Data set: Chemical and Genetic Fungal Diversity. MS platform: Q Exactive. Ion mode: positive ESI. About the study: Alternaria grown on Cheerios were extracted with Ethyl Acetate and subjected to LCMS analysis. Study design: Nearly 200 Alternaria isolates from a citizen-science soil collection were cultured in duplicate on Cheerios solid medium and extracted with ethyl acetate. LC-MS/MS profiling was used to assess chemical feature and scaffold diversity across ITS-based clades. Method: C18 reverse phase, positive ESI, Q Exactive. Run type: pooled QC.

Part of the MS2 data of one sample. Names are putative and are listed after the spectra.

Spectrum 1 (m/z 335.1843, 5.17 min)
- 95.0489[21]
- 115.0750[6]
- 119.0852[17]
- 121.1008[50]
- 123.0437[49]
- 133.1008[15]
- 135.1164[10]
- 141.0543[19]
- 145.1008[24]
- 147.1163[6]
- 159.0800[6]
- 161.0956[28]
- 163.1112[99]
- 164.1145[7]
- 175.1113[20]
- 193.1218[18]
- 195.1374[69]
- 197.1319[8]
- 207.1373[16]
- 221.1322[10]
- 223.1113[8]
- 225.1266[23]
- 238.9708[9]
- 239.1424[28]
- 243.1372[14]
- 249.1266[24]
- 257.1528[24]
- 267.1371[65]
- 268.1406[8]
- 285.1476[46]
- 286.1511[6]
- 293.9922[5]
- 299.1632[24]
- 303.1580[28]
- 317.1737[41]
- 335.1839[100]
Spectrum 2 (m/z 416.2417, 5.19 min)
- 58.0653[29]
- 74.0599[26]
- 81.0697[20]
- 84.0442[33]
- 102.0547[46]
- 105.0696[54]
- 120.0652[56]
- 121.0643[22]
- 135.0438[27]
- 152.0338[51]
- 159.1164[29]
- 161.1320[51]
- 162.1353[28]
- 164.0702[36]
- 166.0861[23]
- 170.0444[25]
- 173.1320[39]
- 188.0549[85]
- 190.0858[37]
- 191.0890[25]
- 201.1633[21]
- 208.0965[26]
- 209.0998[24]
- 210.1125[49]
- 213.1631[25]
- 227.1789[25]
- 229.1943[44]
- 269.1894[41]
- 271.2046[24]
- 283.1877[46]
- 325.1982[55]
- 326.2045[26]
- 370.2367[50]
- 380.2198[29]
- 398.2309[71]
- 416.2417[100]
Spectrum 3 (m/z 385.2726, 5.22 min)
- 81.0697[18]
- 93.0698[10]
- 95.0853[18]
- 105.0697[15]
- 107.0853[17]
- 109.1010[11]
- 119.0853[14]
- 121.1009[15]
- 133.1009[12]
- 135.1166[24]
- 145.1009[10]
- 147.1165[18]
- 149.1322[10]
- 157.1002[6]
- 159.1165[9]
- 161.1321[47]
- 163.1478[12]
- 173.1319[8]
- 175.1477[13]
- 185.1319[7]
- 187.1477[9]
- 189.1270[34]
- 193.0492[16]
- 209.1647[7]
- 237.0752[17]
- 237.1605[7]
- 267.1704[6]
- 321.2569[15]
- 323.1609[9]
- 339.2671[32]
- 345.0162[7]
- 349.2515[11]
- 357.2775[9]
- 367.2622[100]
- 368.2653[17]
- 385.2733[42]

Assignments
1 (335.1843): Ion formula C19H27O5+; adduct and structure open. Confidence 1.00.
Annotated peaks: 95.0489 C6H7O+ | 115.0750 C6H11O2+ | 119.0852 C9H11+ | 121.1008 C9H13+ | 123.0437 C7H7O2+ | 133.1008 C10H13+ | 135.1164 C10H15+ | 141.0543 C7H9O3+ | 145.1008 C11H13+ | 147.1163 C11H15+ | 159.0800 C11H11O+ | 161.0956 C11H13O+ | 163.1112 C11H15O+ | 175.1113 C12H15O+ | 193.1218 C12H17O2+ | 195.1374 C12H19O2+ | 197.1319 C15H17+ | 207.1373 C13H19O2+ | 221.1322 C17H17+ | 223.1113 C16H15O+ | 225.1266 C16H17O+ | 239.1424 C17H19O+ loss of C2H8O4 | 243.1372 C16H19O2+ loss of C3H8O3 | 249.1266 C18H17O+ loss of CH10O4 | 257.1528 C17H21O2+ loss of C2H6O3 | 267.1371 C18H19O2+ loss of CH8O3 | 285.1476 C18H21O3+ loss of CH6O2 | 299.1632 C19H23O3+ loss of 2 H2O | 303.1580 C18H23O4+ loss of CH4O | 317.1737 C19H25O4+ loss of H2O | 335.1839 precursor
2 (416.2417): Likely formula C24H33NO5 ([M+H]+, ion C24H34NO5+).
Annotated peaks: 58.0653 C3H8N+ | 74.0599 C3H8NO+ | 81.0697 C6H9+ | 84.0442 C4H6NO+ | 102.0547 C4H8NO2+ | 105.0696 C8H9+ | 120.0652 C4H10NO3+ | 121.0643 C8H9O+ | 135.0438 C8H7O2+ | 152.0338 C7H6NO3+ | 159.1164 C12H15+ | 161.1320 C12H17+ | 164.0702 C9H10NO2+ | 166.0861 C9H12NO2+ | 170.0444 C7H8NO4+ | 173.1320 C13H17+ | 188.0549 C7H10NO5+ | 190.0858 C11H12NO2+ | 201.1633 C15H21+ | 208.0965 C11H14NO3+ | 210.1125 C11H16NO3+ | 213.1631 C16H21+ | 227.1789 C17H23+ | 229.1943 C17H25+ | 269.1894 C19H25O+ | 271.2046 C19H27O+ | 370.2367 C23H32NO3+ loss of CH2O2 | 380.2198 C24H30NO3+ loss of 2 H2O | 398.2309 C24H32NO4+ loss of H2O | 416.2417 precursor
3 (385.2726): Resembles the [M+H-H2O]+ spectrum of Methyl Deoxycholate (COC(=O)CCC(C)C1CCC2C3CCC4CC(O)CCC4(C)C3CC(O)C12C, m/z 389.3050); the precursor differs by -H4. (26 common, 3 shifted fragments) Ion formula C25H37O3+. The scaffold is a hypothesis.
Annotated peaks: 81.0697 C6H9+ | 93.0698 C7H9+ | 95.0853 C7H11+ | 105.0697 C8H9+ | 107.0853 C8H11+ | 109.1010 C8H13+ | 119.0853 C9H11+ | 121.1009 C9H13+ | 133.1009 C10H13+ | 135.1166 C10H15+ | 145.1009 C11H13+ | 147.1165 C11H15+ | 149.1322 C11H17+ | 157.1002 C12H13+ | 159.1165 C12H15+ | 161.1321 C12H17+ | 163.1478 C12H19+ | 173.1319 C13H17+ | 175.1477 C13H19+ | 185.1319 C14H17+ | 187.1477 C14H19+ | 321.2569 C24H33+ loss of CH2O2 + H2O | 339.2671 C24H35O+ loss of CH2O2 | 357.2775 C24H37O2+ loss of CO | 367.2622 C25H35O2+ loss of H2O | 385.2733 precursor
